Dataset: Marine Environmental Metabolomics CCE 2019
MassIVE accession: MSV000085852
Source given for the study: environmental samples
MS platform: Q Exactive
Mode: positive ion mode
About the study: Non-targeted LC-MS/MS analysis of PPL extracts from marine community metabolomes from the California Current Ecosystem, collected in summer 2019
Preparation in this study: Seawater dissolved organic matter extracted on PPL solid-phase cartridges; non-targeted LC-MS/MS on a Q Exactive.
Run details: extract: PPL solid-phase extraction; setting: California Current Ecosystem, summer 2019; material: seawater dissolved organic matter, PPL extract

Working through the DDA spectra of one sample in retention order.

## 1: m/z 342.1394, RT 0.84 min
strong (>30%): 85.0290 [C4H5O2+] 145.0497 [C6H9O4+] 127.0392 [C6H7O3+]
medium (5-30%): 97.0289 [C5H5O2+] 184.0735 [C9H12O4+•] 104.1075 163.0603 [C6H11O5+] 99.0446 [C5H7O2+] 109.0288 [C6H5O2+] 91.0396 [C3H7O3+]
weak (<5%): 180.1032 [C10H14NO2+] 81.0342 [C5H5O+] 87.0447 [C4H7O2+] 86.0970 289.0916 115.0393 103.0395 117.0550
-> C12H24NO10+; most likely C12H20O10 as [M+NH4]+. No structure assigned.

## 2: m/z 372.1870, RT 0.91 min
strong (>30%): 85.0291 [C4H5O2+] 161.0810 [C7H13O4+] 99.0446 [C5H7O2+]
medium (5-30%): 111.0445 [C6H7O2+] 184.0733 [C9H12O4+•] 83.0498 [C5H7O+] 87.0447 [C4H7O2+] 143.0704 [C7H11O3+] 177.0761 [C7H13O5+] 159.0654 [C7H11O4+] 75.0449 [C3H7O2+] 104.1076 127.0392 [C6H7O3+] 129.0550 [C6H9O3+] 141.0183 [C6H5O4+] 355.1025 337.0928 101.0603 [C5H9O2+]
-> C14H30NO10+; most likely C14H26O10 as [M+NH4]+. No structure assigned.

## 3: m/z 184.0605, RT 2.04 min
strong (>30%): 170.0450 [C7H8NO4+ (CH2 lost)] 142.0500 [C6H8NO3+ (C2H2O lost)]
medium (5-30%): 184.0604 [C8H10NO4+ (precursor)] 106.0292 [C6H4NO+ (C2H6O3 lost)] 124.0760 142.0863 124.0396 [C6H6NO2+ (C2H4O2 lost)] 125.0600 [C7H9O2+ (CHNO2 lost)]
weak (<5%): 166.0500 [C8H8NO3+ (H2O lost)] 78.0345 [C5H4N+] 166.0860 110.0604 [C6H8NO+ (C2H2O3 lost)] 96.0449 138.0913 152.1069 87.0448 152.0708 139.0629
-> C8H10NO4+; most likely C8H9NO4 as [M+H]+. No structure assigned.
Chance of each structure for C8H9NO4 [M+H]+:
- methyl 5-(dihydroxymethyl)pyridine-2-carboxylate, COC(=O)c1ccc(C(O)O)cn1 (0.16)
- other (0.84)

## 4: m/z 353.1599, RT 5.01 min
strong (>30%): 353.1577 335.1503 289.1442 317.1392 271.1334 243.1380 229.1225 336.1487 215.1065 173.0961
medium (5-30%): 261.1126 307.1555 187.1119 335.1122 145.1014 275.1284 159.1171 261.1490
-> No confident match or formula.

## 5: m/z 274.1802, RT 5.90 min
strong (>30%): 274.1807 [C17H24NO2+ (precursor)] 112.0762 [C6H10NO+]
medium (5-30%): 86.0971 [C5H12N+] 132.1021 [C6H14NO2+] 160.1120 [C11H14N+] 178.1229 [C11H16NO+ (C6H8O lost)] 174.1281 [C12H16N+] 225.1123 82.0659 [C5H8N+] 179.1067 [C11H15O2+ (C6H9N lost)] 207.1017 239.1283
weak (<5%): 272.1651 94.0658 [C6H8N+] 161.0962 [C11H13O+] 221.1173 257.1391 189.1516
-> Ion formula C17H24NO2+; adduct and structure open.

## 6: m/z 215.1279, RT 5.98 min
strong (>30%): 133.1013 215.1279 [C11H19O4+ (precursor)] 151.1119 [C10H15O+ (CH2O2 + H2O lost)]
medium (5-30%): 109.1016 [C8H13+] 91.0548 [C7H7+] 161.0962 105.0703 [C8H9+] 107.0859 [C8H11+] 197.1172 179.1066 81.0705 [C6H9+] 143.0856 93.0705 [C7H9+] 119.0859 123.1171 [C9H15+ (C2H4O4 lost)] 137.0962
weak (<5%): 95.0498 [C6H7O+] 95.0862
-> [M+H]+ of C11H18O4. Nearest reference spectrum 2-Undecenedioic acid, O=C(O)C=CCCCCCCCC(=O)O; the fit is partial, so an isomer is as likely.

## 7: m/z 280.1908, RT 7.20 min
strong (>30%): 238.1802 [C14H24NO2+ (C2H2O lost)] 280.1903 [C16H26NO3+ (precursor)]
medium (5-30%): 221.1538 [C14H21O2+ (C2H5NO lost)] 175.1482 [C13H19+] 263.1275 97.1017 [C7H13+] 109.0288 [C6H5O2+] 125.0601 [C7H9O2+]
weak (<5%): 262.1803 [C16H24NO2+ (H2O lost)] 245.1173 151.0753 [C9H11O2+] 203.1432 [C14H19O+ (C2H7NO2 lost)] 165.0912 [C10H13O2+] 217.1227 [C14H17O2+ (C2H9NO lost)] 121.1015 126.0223 119.0858 133.1012
-> Ion formula C16H26NO3+; adduct and structure open.

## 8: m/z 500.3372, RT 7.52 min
strong (>30%): 500.3391 [C30H46NO5+ (precursor)] 482.3271 [C30H44NO4+ (H2O lost)]
medium (5-30%): 464.3166 [C30H42NO3+ (2 H2O lost)] 93.0704 [C7H9+] 95.0862 [C7H11+]
weak (<5%): 95.0496 [C6H7O+] 119.0858 [C9H11+] 81.0706 [C6H9+] 91.0548 [C7H7+] 152.1071 [C9H14NO+] 105.0705 [C8H9+] 170.1174 [C9H16NO2+] 145.1014 109.0651 [C7H9O+] 131.0857 [C10H11+] 79.0548 [C6H7+] 107.0859 [C8H11+] 121.0651 [C8H9O+]
-> C30H46NO5+; most likely C30H45NO5 as [M+H]+. No structure assigned.

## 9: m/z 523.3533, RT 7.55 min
strong (>30%): 523.3544 [C32H47N2O4+ (precursor)] 505.3435 [C32H45N2O3+ (H2O lost)]
medium (5-30%): 158.0966 [C11H12N+] 81.0706 [C6H9+] 282.1857 [C19H24NO+] 264.1750 [C19H22N+] 133.1015
weak (<5%): 119.0858 [C9H11+] 79.0548 [C6H7+] 111.0445 [C6H7O2+] 83.0500 [C5H7O+] 109.0654 [C7H9O+] 95.0859 [C7H11+] 105.0702 [C8H9+] 107.0860 [C8H11+] 95.0497 [C6H7O+] 93.0702 [C7H9+] 270.1852
-> Ion formula C32H47N2O4+; adduct and structure open.

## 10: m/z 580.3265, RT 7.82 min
strong (>30%): 184.0735 [C9H12O4+•] 104.1075 [C5H14NO+] 580.3263 [C34H46NO7+ (precursor)]
medium (5-30%): 86.0971 [C5H12N+] 562.3157 125.0000 81.0705 [C6H9+] 109.0653 [C7H9O+] 107.0861 [C8H11+] 137.0601 [C8H9O2+] 109.1018 [C8H13+] 191.1070 [C12H15O2+] 95.0862 [C7H11+] 97.0654 [C6H9O+] 121.1017 149.0967 [C10H13O+] 177.0913 [C11H13O2+]
weak (<5%): 123.0810 [C8H11O+]
-> Precursor ion composition C34H46NO7+; no structure assigned.

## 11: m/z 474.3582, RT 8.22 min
strong (>30%): 474.3582 [C29H48NO4+ (precursor)]
medium (5-30%): 142.1228 [C8H16NO+] 124.1124 [C8H14N+] 456.3470 81.0705 [C6H9+] 95.0861 [C7H11+] 109.1016 [C8H13+] 107.0860 [C8H11+]
weak (<5%): 119.0860 [C9H11+] 250.2165 105.0704 [C8H9+] 121.1015 79.0548 [C6H7+] 97.1019 [C7H13+] 133.1013 93.0704 [C7H9+] 145.1013 126.1280 [C8H16N+]
-> Ion formula C29H48NO4+; adduct and structure open.

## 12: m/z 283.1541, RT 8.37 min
strong (>30%): 219.1381 [C14H19O2+ (CH2O2 + H2O lost)] 173.1327 [C13H17+] 121.1014 105.0704 [C8H9+] 147.1170 [C11H15+] 133.1013 237.1472
medium (5-30%): 119.0858 [C9H11+] 201.1274 [C14H17O+ (CH6O4 lost)] 247.1324 175.1485 223.1683 145.1014 109.0652 [C7H9O+] 159.1171 [C12H15+] 107.0860 [C8H11+] 99.0448 123.0808 [C8H11O+]
-> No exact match. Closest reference: Burrodin, C=C1C(=O)OC2CC(C)C3C(O)CC(=O)C3(C)CC12 ([M+H]+ 265.1434), shifted by +18.0106 (+H2O). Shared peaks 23, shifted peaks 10. Ion formula C15H23O5+. The formula is firmer than the structure.

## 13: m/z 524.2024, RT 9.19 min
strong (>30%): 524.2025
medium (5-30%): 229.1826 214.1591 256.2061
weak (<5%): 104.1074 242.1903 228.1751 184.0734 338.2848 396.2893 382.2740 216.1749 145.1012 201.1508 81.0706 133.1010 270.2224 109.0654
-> Not annotated.

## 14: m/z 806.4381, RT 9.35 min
strong (>30%): 285.2427 [C17H33O3+] 303.2526
medium (5-30%): 85.0291 [C4H5O2+] 145.0495 [C6H9O4+] 91.0395 [C3H7O3+] 184.0732 [C9H12O4+•] 127.0392 [C6H7O3+] 163.0604 [C6H11O5+] 95.0863 [C7H11+] 97.0288 [C5H5O2+] 211.2052 230.2482 [C14H32NO+] 109.1014 [C8H13+] 81.0704 [C6H9+] 131.0862 [C10H11+] 107.0864 [C8H11+] 133.1015
weak (<5%): 211.1476
-> C35H68NO19+; most likely C35H64O19 as [M+NH4]+. No structure assigned.

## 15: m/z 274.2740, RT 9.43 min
strong (>30%): 274.2744 [C16H36NO2+ (precursor)] 256.2636 [C16H34NO+ (H2O lost)]
medium (5-30%): 95.0862 [C7H11+] 226.2531 [C15H32N+ (CH4O2 lost)] 81.0706 [C6H9+] 109.1017 [C8H13+] 243.1596 161.1326 238.2530 [C16H32N+ (2 H2O lost)] 135.0806 179.1428 136.0842 207.1382 83.0862 [C6H11+] 93.0705 [C7H9+] 105.0704 172.1208 121.1014
-> Ion formula C16H36NO2+; adduct and structure open.

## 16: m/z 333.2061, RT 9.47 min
strong (>30%): 149.0963 [C10H13O+] 333.2065 [C20H29O4+ (precursor)] 315.1964 [C20H27O3+ (H2O lost)] 107.0861 [C8H11+] 121.1015 95.0860 [C7H11+] 255.1748 287.1300
medium (5-30%): 133.1014 171.1170 [C13H15+] 119.0860 [C9H11+] 145.1013 109.0653 [C7H9O+] 157.1013 [C12H13+] 287.1964 81.0707 [C6H9+] 297.1857 109.1016 [C8H13+]
-> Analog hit: 7-hydroxy-1,4a-dimethyl-9-oxo-7-propan-2-yl-2,3,4,4b,5,6,10,10a-octahydrophenanthrene-1-carboxylic acid | CC(C)C1(O)C=C2C(=O)CC3C(C)(C(=O)O)CCCC3(C)C2CC1 | [M+H-H2O]+ | delta +15.9949 | +O. 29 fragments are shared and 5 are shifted. That gives C20H29O4+. The formula is firmer than the structure.

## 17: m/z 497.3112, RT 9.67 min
strong (>30%): 109.1016 [C8H13+] 461.2513 95.0497 [C6H7O+] 81.0705 [C6H9+] 107.0860 [C8H11+]
medium (5-30%): 105.0703 [C8H9+] 93.0704 [C7H9+] 109.0652 [C7H9O+] 135.0809 [C9H11O+] 119.0858 [C9H11+] 159.1172 [C12H15+] 95.0863 [C7H11+] 83.0499 [C5H7O+] 121.1016 145.1011 175.1121 [C12H15O+] 143.0859 [C11H11+] 151.1121 [C10H15O+]
-> Ion formula C27H45O8+; adduct and structure open.

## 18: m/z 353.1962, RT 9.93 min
strong (>30%): 107.0861 [C8H11+] 95.0862 [C7H11+] 81.0706 [C6H9+] 93.0704 [C7H9+] 133.1015 109.0652 [C7H9O+] 177.0914 [C11H13O2+] 145.1014 237.1111 121.1014 135.0807 [C9H11O+] 119.0858 [C9H11+] 79.0550 [C6H7+] 109.1015 [C8H13+] 105.0704 [C8H9+] 173.0964 [C12H13O+] 131.0858 [C10H11+] 91.0547 [C7H7+]
-> C19H29O6+; most likely C19H28O6 as [M+H]+. No structure assigned.

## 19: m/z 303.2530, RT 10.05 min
strong (>30%): 285.2426 [C17H33O3+ (H2O lost)] 95.0861 [C7H11+] 85.1018 [C6H13+] 81.0705 [C6H9+] 109.1016 [C8H13+] 211.2058 [C14H27O+ (C3H8O3 lost)]
medium (5-30%): 123.1171 [C9H15+] 97.1017 [C7H13+] 83.0862 [C6H11+] 111.1172 [C8H15+] 229.2163 [C14H29O2+ (C3H6O2 lost)] 205.1224 137.1327 [C10H17+]
weak (<5%): 123.0808 193.1952 [C14H25+] 151.0753 236.1730 285.1859
-> [M+H]+ of C17H34O4. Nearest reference: MG 14:0; the fit is partial.

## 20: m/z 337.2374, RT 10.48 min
strong (>30%): 81.0706 [C6H9+] 107.0859 [C8H11+] 95.0860 [C7H11+] 119.0859 [C9H11+] 109.1015 [C8H13+] 137.0597 105.0703 [C8H9+] 133.1014 121.1014 93.0705 [C7H9+] 145.1013 91.0549 [C7H7+] 305.2106 319.2271 109.0650 [C7H9O+] 157.1013 [C12H13+] 131.0856 [C10H11+] 79.0551 [C6H7+]
-> Level 3: related to the [M+H]+ ion of Sterebin A, CC(=O)C=CC1C(C)(O)C(O)C(O)C2C(C)(C)CCCC21C, with +C2H2 (+26.0157 Da). 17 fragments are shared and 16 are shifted. So [M+H]+ of C20H32O4. The link is tentative.

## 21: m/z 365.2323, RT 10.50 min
strong (>30%): 137.0962 [C9H13O+] 95.0861 [C7H11+] 81.0706 [C6H9+] 119.0862 [C9H11+] 145.1015 93.0705 [C7H9+] 149.0960 [C10H13O+] 109.1016 [C8H13+] 131.0858 [C10H11+] 133.1014 105.0704 [C8H9+] 251.1640 107.0861 [C8H11+] 115.0758 173.1326 [C13H17+] 121.1016 97.0654 [C6H9O+] 233.1534
-> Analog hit: 7-hydroxy-1,4a-dimethyl-9-oxo-7-propan-2-yl-2,3,4,4b,5,6,10,10a-octahydrophenanthrene-1-carboxylic acid | CC(C)C1(O)C=C2C(=O)CC3C(C)(C(=O)O)CCCC3(C)C2CC1 | [M+H]+ | delta +30.0106 | +CH2O. 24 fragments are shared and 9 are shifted. Likely C21H32O5, observed as [M+H]+. The link is tentative.

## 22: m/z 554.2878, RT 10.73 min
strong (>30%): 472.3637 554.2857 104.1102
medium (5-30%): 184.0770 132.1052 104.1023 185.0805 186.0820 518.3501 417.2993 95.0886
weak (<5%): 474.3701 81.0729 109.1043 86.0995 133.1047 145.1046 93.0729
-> Unknown.

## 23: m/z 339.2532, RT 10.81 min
strong (>30%): 307.2273 [C19H31O3+ (CH4O lost)] 321.2788 325.2375 [C19H33O4+ (CH2 lost)] 95.0861 [C7H11+] 109.1017 [C8H13+] 279.2324 [C18H31O2+ (C2H4O2 lost)] 81.0706 [C6H9+] 107.0861 [C8H11+] 121.1016 223.1696 [C14H23O2+] 209.1534 135.1169 [C10H15+] 125.0602 [C7H9O2+] 123.1169 [C9H15+]
medium (5-30%): 93.0705 [C7H9+] 149.1326 [C11H17+] 111.0444 [C6H7O2+] 195.1386 [C12H19O2+]
-> Ion formula C20H35O4+; adduct and structure open.

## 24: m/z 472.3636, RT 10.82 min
strong (>30%): 472.3638 [C26H50NO6+ (precursor)]
medium (5-30%): 315.1804 [C16H27O6+] 121.0651 [C8H9O+] 89.0603 133.0862 165.0911 [C10H13O2+] 95.0860 [C7H11+]
weak (<5%): 398.9425 81.0706 [C6H9+] 121.1015 385.2602 [C21H37O6+ (C5H13N lost)] 93.0704 [C7H9+] 133.1012 101.0237 [C4H5O3+] 209.1165 109.1015 [C8H13+] 119.0860 [C9H11+] 83.0862 [C6H11+]
-> Tentative composition C26H50NO6+.

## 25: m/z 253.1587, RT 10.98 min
strong (>30%): 220.1247 [C17H16+•] 235.1487 [C18H19+ (H2O lost)] 253.1592 [C18H21O+ (precursor)] 209.1327 [C16H17+ (C2H4O lost)]
medium (5-30%): 211.1482 [C16H19+ (C2H2O lost)] 171.1169 [C13H15+ (C5H6O lost)] 170.1092 [C13H14+•] 183.1172 [C14H15+ (C4H6O lost)] 194.1088 [C15H14+•] 195.1171 [C15H15+ (C3H6O lost)] 156.0934 [C12H12+•] 205.1013 [C16H13+ (C2H8O lost)] 238.1351 207.1172 [C16H15+ (C2H6O lost)] 196.1254 210.1404 179.0857 [C14H11+ (C4H10O lost)] 169.1017 [C13H13+ (C5H8O lost)]
-> Ion formula C18H21O+; adduct and structure open.

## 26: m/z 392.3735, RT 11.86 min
strong (>30%): 89.0604 151.0967 [C6H15O4+] 149.0235 133.0862
medium (5-30%): 150.0268 375.3476 [C22H47O4+ (NH3 lost)] 85.1018 [C6H13+] 167.0346
weak (<5%): 107.0706 [C4H11O3+] 97.1019 83.0864 111.1174 370.1099
-> C22H50NO4+; most likely C22H46O4 as [M+NH4]+. No structure assigned.
Chance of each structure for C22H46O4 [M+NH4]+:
- 2-[2-(2-hexadecoxyethoxy)ethoxy]ethanol, CCCCCCCCCCCCCCCCOCCOCCOCCO (0.52)
- 2-[2-[2-(2-hexyldecoxy)ethoxy]ethoxy]ethanol, CCCCCCCCC(CCCCCC)COCCOCCOCCO (0.04)
- CC(C)CCCCCCCCCCCCCOCCOCCOCCO (in silico) (0.03)
- other (0.41)

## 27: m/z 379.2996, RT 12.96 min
strong (>30%): 379.3000 [C27H39O+ (precursor)]
medium (5-30%): 268.1823 [C19H24O+•] 109.1017 [C8H13+] 267.1744 173.0959 [C12H13O+] 269.1895 201.1278 [C14H17O+] 81.0704 [C6H9+]
weak (<5%): 227.1431 [C16H19O+] 95.0860 [C7H11+] 111.1173 [C8H15+] 253.1597 [C18H21O+] 225.1283 [C16H17O+] 215.1433 [C15H19O+] 165.1637 [C12H21+] 361.2876 145.1019 199.1125 [C14H15O+]
-> Ion formula C27H39O+; adduct and structure open.
